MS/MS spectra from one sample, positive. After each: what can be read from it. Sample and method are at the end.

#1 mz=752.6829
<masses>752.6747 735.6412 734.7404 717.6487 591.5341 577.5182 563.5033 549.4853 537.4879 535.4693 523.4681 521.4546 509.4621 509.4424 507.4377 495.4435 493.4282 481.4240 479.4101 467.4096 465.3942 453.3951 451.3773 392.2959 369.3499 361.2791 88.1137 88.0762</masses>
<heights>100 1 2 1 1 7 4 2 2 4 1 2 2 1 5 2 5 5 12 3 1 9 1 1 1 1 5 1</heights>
<assignment>"C46H90NO6+ precursor" "" "" "" "C38H71O4+" "C37H69O4+" "C36H67O4+" "C35H65O4+" "C34H65O4+" "C34H63O4+" "" "C33H61O4+" "" "" "C32H59O4+" "C31H59O4+" "C31H57O4+" "C30H57O4+" "C30H55O4+" "C29H55O4+" "C29H53O4+" "C28H53O4+" "C28H51O4+" "" "C27H45+" "" "" ""</assignment>
Assignment: C46H90NO6+; most likely C46H86O6 as [M+NH4]+. No structure assigned. Estimated probability 0.99. Elutes at 9.6 min.

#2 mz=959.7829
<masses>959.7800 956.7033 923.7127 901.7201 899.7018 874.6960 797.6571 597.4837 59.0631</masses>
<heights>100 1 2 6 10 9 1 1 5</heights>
<assignment>"C61H103N2O6+ precursor" "" "" "C58H95NO6+•" "C58H93NO6+•" "C56H92NO6+" "" "C34H65N2O6+" ""</assignment>
Assignment: Ion formula C61H103N2O6+; adduct and structure open. This ion alone may not settle the call. Estimated probability 0.94. Elutes at 9.8 min.

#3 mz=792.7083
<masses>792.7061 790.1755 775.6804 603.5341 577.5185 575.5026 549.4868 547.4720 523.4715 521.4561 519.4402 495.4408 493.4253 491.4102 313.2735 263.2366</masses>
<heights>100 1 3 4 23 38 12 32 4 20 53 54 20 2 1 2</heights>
<assignment>"C49H94NO6+ precursor" "" "C49H91O6+" "C39H71O4+" "C37H69O4+" "C37H67O4+" "C35H65O4+" "C35H63O4+" "C33H63O4+" "C33H61O4+" "C33H59O4+" "C31H59O4+" "C31H57O4+" "" "" ""</assignment>
Assignment: Lipid: TG 46:2 (C49H90O6, [M+NH4]+). Elutes at 9.8 min.

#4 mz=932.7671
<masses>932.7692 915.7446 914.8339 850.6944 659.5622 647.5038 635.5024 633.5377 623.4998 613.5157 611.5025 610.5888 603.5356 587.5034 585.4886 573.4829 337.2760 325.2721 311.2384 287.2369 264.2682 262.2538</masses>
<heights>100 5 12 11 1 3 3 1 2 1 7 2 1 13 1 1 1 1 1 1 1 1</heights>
<assignment>"C60H102NO6+ precursor" "C60H99O6+" "" "C54H92NO6+" "C42H75O5+" "C43H67O4+" "C42H67O4+" "" "C41H67O4+" "C40H69O4+" "C40H67O4+" "" "C39H71O4+" "C38H67O4+" "C38H65O4+" "" "" "C20H37O3+" "C22H31O+" "C20H31O+" "" "C18H32N+"</assignment>
Assignment: Ion formula C60H102NO6+; adduct and structure open. Estimated probability 0.91. Elutes at 9.9 min.

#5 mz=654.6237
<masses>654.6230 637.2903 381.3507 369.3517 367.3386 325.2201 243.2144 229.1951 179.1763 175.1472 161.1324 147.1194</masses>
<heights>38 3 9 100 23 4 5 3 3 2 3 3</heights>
<assignment>"C44H80NO2+ precursor" "" "C28H45+" "C27H45+" "C27H43+" "" "" "" "" "" "" ""</assignment>
Assignment: Precursor ion composition C44H80NO2+; no structure assigned. Elutes at 10.8 min.

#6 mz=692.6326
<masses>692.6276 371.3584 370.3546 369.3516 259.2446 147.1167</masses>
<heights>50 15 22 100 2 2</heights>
<assignment>"C47H82NO2+ precursor" "" "" "C27H45+" "" ""</assignment>
Assignment: CE 20:3, C47H78O2, [M+NH4]+; cholesteryl ester by its class-specific fragments. Elutes at 11.0 min.

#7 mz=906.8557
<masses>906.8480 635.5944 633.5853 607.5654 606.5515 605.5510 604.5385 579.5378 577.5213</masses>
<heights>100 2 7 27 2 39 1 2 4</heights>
<assignment>"C57H112NO6+ precursor" "" "C41H77O4+" "C39H75O4+" "" "C39H73O4+" "" "C37H71O4+" "C37H69O4+"</assignment>
Assignment: C57H112NO6+; most likely C57H108O6 as [M+NH4]+. No structure assigned. Estimated probability 1.00. Elutes at 11.0 min.

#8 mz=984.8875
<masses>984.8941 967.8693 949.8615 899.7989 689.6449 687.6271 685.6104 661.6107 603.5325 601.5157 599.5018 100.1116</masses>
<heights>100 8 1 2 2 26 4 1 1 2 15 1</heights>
<assignment>"C63H118NO6+ precursor" "C63H115O6+" "" "" "C45H85O4+" "C45H83O4+" "C45H81O4+" "" "" "C39H69O4+" "C39H67O4+" ""</assignment>
Assignment: C63H118NO6+; most likely C63H114O6 as [M+NH4]+. No structure assigned. Likely class: Glycerolipids. Estimated probability 1.00. Elutes at 11.1 min.

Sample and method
Sample origin: Homo sapiens
Material: plasma
Clinical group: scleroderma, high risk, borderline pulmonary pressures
Treatment: rest
Method: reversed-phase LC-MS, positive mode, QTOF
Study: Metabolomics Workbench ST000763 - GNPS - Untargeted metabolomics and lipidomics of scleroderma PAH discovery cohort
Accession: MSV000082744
